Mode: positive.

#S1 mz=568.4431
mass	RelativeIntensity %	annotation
57.071	27	C4H9+
71.086	19	C5H11+
73.029	85	C3H5O2+
85.101	21	C6H13+
89.060	100	C4H9O2+
111.117	7	C8H15+
120.089	6
133.086	42	C6H13O3+
177.113	9	C8H17O4+
194.836	7
205.106	6
224.082	6
327.205	6
355.207	5
Assignment: Likely formula C29H58O9 ([M+NH4]+, ion C29H62NO9+). Class: Carboxylic acids and derivatives. Retention 1026 s.

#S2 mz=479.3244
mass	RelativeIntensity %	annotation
57.071	5	C4H9+
59.998	4
73.029	5	C3H5O2+
80.876	4
86.097	19	C5H12N+
89.060	6
181.183	4
479.326	100	C28H44N2NaO3+ (precursor)
Assignment: Likely formula C28H44N2O3 ([M+Na]+, ion C28H44N2NaO3+). Class: Carboxylic acids and derivatives. This ion alone may not settle the call. Retention 1052 s.

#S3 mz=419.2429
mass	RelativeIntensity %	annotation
233.081	23	C13H13O4+
235.097	11	C13H15O4+
251.092	12	C13H15O5+
275.091	52	C15H15O5+
289.143	89	C17H21O4+
290.147	9
293.102	16	C15H17O6+
303.159	63	C18H23O4+
331.154	56	C19H23O5+ loss of C5H12O
339.221	11
345.207	86	C21H29O4+ loss of C3H6O2
363.180	100	C20H27O6+ loss of C4H8
364.185	9
387.217	20	C23H31O5+ loss of CH4O
Assignment: Likely formula C24H34O6 ([M+H]+, ion C24H35O6+). Class: Benzopyrans. Retention 1011 s.

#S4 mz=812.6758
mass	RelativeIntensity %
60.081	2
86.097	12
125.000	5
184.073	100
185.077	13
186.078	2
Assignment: No annotation. Retention 1055 s.

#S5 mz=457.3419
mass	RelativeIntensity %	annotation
95.086	4	C7H11+
119.086	3
130.066	4	C9H8N+
159.092	52	C10H11N2+
160.076	23	C10H10NO+
160.943	2
170.061	3
187.087	5	C11H11N2O+
191.180	4	C14H23+
202.086	100	C12H12NO2+
203.091	8
219.113	35	C12H15N2O2+
397.324	9
410.702	3
Assignment: Likely formula C28H44N2O3 ([M+H]+, ion C28H45N2O3+). Class: Carboxylic acids and derivatives. Retention 1052 s.
Possible structures for C28H44N2O3 [M+H]+ (probability): CCCCCCCCCCCCCCCC(=O)NC(Cc1c[nH]c2ccccc12)C(=O)OC (in silico): 0.21; none of these: 0.79

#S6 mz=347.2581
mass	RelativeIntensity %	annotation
57.070	23	C4H9+
69.070	100	C5H9+
83.086	38	C6H11+
93.070	28	C7H9+
95.085	21	C7H11+
107.086	26	C8H11+
121.101	21	C9H13+
125.133	20	C9H17+
147.117	16	C11H15+
149.133	96	C11H17+
191.107	36	C12H15O2+
219.211	15	C16H27+
245.153	17	C16H21O2+
315.232	76	C21H31O2+ loss of CH4O
Assignment: Ion formula C22H35O3+; adduct and structure open. Retention 1047 s.

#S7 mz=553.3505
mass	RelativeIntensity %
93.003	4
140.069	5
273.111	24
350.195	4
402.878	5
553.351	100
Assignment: Unknown. Retention 1100 s.

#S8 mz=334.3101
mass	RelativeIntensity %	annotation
55.055	4	C4H7+
57.070	13	C4H9+
67.054	9	C5H7+
69.070	7	C5H9+
81.034	5	C5H5O+
81.070	12	C6H9+
83.086	5	C6H11+
93.070	4	C7H9+
95.086	12	C7H11+
97.101	4	C7H13+
107.086	4	C8H11+
109.101	7	C8H13+
135.117	4	C10H15+
334.310	100	C22H40NO+ (precursor)
Assignment: Ion formula C22H40NO+; adduct and structure open. Class: Fatty Acyls. Retention 1049 s.

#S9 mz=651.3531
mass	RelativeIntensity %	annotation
237.149	19	C14H21O3+
238.153	2
397.202	10	C24H29O5+
415.212	100	C24H31O6+
416.215	11
469.259	5	C28H37O6+
633.344	13	C38H49O8+ loss of H2O
634.352	2
Assignment: Likely formula C38H50O9 ([M+H]+, ion C38H51O9+). Class: Benzopyrans. Retention 1069 s.
Possible structures for C38H50O9 [M+H]+ (probability): CC(C)C(=O)c1c(O)c(C(C2=C(O)C(C)(C)C(=O)C(C)(C)C2=O)C(C)C)c(O)c2c1OC1=C(C(=O)C(C)(C)C(=O)C1(C)C)C2C(C)C: 0.46; CC(C)C(=O)c1c(O)c2c(c3c1OC1(O)C(C(=O)C(C)(C)C(=O)C1(C)C)C3C(C)C)OC1=C(C(=O)C(C)(C)C(=O)C1(C)C)C2C(C)C: 0.04; none of these: 0.50

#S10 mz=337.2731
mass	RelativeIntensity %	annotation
57.034	69	C3H5O+
95.086	35	C7H11+
109.101	29	C8H13+
113.096	40	C7H13O+
121.101	27	C9H13+
133.101	68	C10H13+
135.117	37	C10H15+
137.133	100	C10H17+
151.112	47	C10H15O+
155.143	38	C10H19O+
177.164	52	C13H21+
195.174	28	C13H23O+
237.185	28	C15H25O2+
281.247	28	C18H33O2+ loss of C3H4O
Assignment: Ion formula C21H37O3+; adduct and structure open. Retention 1012 s.

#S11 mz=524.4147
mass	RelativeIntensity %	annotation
57.070	24	C4H9+
71.086	28	C5H11+
73.029	62	C3H5O2+
85.101	22	C6H13+
89.060	100
117.090	5	C6H13O2+
133.086	46
140.068	23
177.113	7
204.865	5
283.175	10	C12H27O7+
430.414	5
463.410	7
479.399	8
Assignment: Likely formula C27H54O8 ([M+NH4]+, ion C27H58NO8+). Class: Carboxylic acids and derivatives. Retention 1035 s.
Possible structures for C27H54O8 [M+NH4]+ (probability): CCCCCCCCCCCCCCOCCOCCOCCOCCOCCOCCOC=O (in silico): 0.14; none of these: 0.86

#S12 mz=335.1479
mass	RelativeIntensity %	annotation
195.029	2
219.066	3
233.081	33	C13H13O4+
275.128	100	C16H19O4+ loss of C2H4O2
276.131	7
317.138	54	C18H21O5+ loss of H2O
318.142	8
335.150	9	C18H23O6+ (precursor)
Assignment: Ion formula probably C18H23O6+. Retention 1003 s.

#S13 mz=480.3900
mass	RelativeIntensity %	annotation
57.070	37	C4H9+
71.086	29	C5H11+
73.029	58	C3H5O2+
73.065	5	C4H9O+
85.101	26	C6H13+
89.060	100
97.101	7	C7H13+
133.086	68
153.924	5
177.113	9
239.148	33	C10H23O6+
309.783	5
348.248	5
435.367	8	C24H51O6+ loss of CH3NO
Assignment: Likely formula C25H50O7 ([M+NH4]+, ion C25H54NO7+). Class: Carboxylic acids and derivatives. Retention 1043 s.
Possible structures for C25H50O7 [M+NH4]+ (probability): CCCCCCCCCCCCCCOCCOCCOCCOCCOCCOC=O (in silico): 0.11; CCCCCCCCCCCCCOCCOCCOCCOCCOCCOC(C)=O: 0.05; none of these: 0.84

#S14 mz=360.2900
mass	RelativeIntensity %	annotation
69.070	35	C5H9+
81.070	9	C6H9+
84.081	13	C5H10N+
85.101	9	C6H13+
86.096	60	C5H12N+
91.054	17	C7H7+
107.049	13	C7H7O+
112.076	100	C6H10NO+
113.096	14	C7H13O+
133.065	12	C9H9O+
133.101	14	C10H13+
161.096	11	C11H13O+
246.186	12	C16H24NO+
360.290	77	C23H38NO2+ (precursor)
Assignment: Ion formula C23H38NO2+; adduct and structure open. Retention 1057 s.

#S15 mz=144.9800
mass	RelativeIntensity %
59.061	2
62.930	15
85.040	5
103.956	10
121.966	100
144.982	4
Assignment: No annotation. Retention 1105 s.

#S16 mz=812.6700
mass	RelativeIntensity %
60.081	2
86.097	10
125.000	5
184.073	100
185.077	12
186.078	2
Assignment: Not annotated. Retention 1012 s.

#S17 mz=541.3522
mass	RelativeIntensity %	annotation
69.070	19	C5H9+
135.955	4
233.081	35	C13H13O4+
275.128	64	C16H19O4+
301.143	5	C18H21O4+
317.138	100	C18H21O5+
349.165	67	C19H25O6+
357.207	47	C22H29O4+
399.254	82	C25H35O4+
399.312	4
441.264	57	C27H37O5+
442.269	7
473.293	5
481.234	4
Assignment: Likely formula C33H48O6 ([M+H]+, ion C33H49O6+). Retention 1110 s.
Possible structures for C33H48O6 [M+H]+ (probability): C=C(C)C(CC=C(C)C)CC1(CC=C(C)C)C(=O)C(C(CCC)CC(=O)OC)=C(O)C2=C1OC(C)C(C)C2=O: 0.10; C=C(C)C1CC(CC2(CC=C(C)C)C(=O)C(C(CCC)CC(=O)OC)=C3OC(C)C(C)C(=O)C3=C2O)C1(C)C (in silico): 0.05; none of these: 0.85

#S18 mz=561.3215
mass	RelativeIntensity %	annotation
69.070	18	C5H9+
105.034	6	C7H5O+
107.049	33	C7H7O+
165.018	6	C8H5O4+
221.081	70	C12H13O4+
233.081	28	C13H13O4+
247.061	8	C13H11O5+
289.143	11	C17H21O4+
309.112	86	C19H17O4+
310.115	9
351.123	100	C21H19O5+
352.128	11
369.134	82	C21H21O6+
370.137	9
Assignment: Likely formula C35H44O6 ([M+H]+, ion C35H45O6+). Class: Phenylpropanoic acids. Retention 998 s.
Possible structures for C35H44O6 [M+H]+ (probability): Brasiliensophyllic acid b, C=C(C)C1CC(CC2(CC=C(C)C)C(=O)C3=C(OC(C)C(C)C3=O)C(C(CC(=O)O)c3ccccc3)=C2O)C1(C)C: 0.29; C=C(C)C(CC=C(C)C)CC1(CC=C(C)C)C(=O)C(C(CC(=O)O)c2ccccc2)=C(O)C2=C1OC(C)C(C)C2=O: 0.22; none of these: 0.49

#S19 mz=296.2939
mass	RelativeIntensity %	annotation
57.070	12	C4H9+
58.066	62	C3H8N+
71.086	11	C5H11+
83.086	4	C6H11+
90.977	3
95.086	3	C7H11+
109.101	3	C8H13+
118.043	2
125.132	3	C9H17+
164.989	3
207.004	3
232.928	6
250.938	3
296.294	100	C19H38NO+ (precursor)
Assignment: Ion formula C19H38NO+; adduct and structure open. Retention 1009 s.

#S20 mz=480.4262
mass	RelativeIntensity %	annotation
57.070	25	C4H9+
58.989	3
71.086	22	C5H11+
76.040	3
85.101	23	C6H13+
89.060	100
133.086	57
177.113	5
239.148	26	C10H23O6+
289.805	4
354.690	4
463.399	13	C26H55O6+ loss of NH3
Assignment: Likely formula C26H54O6 ([M+NH4]+, ion C26H58NO6+). Class: Organooxygen compounds. Retention 1071 s.
Possible structures for C26H54O6 [M+NH4]+ (probability): 2-[2-[2-[2-(2-hexadecoxyethoxy)ethoxy]ethoxy]ethoxy]ethanol, CCCCCCCCCCCCCCCCOCCOCCOCCOCCOCCO: 0.48; none of these: 0.52

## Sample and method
MS platform: Q-Exactive plus
Method: MS1 resolution 35K, TOP4
Run type: standard
Material: NIH standard mixture
Dose: concentration level 1
Study: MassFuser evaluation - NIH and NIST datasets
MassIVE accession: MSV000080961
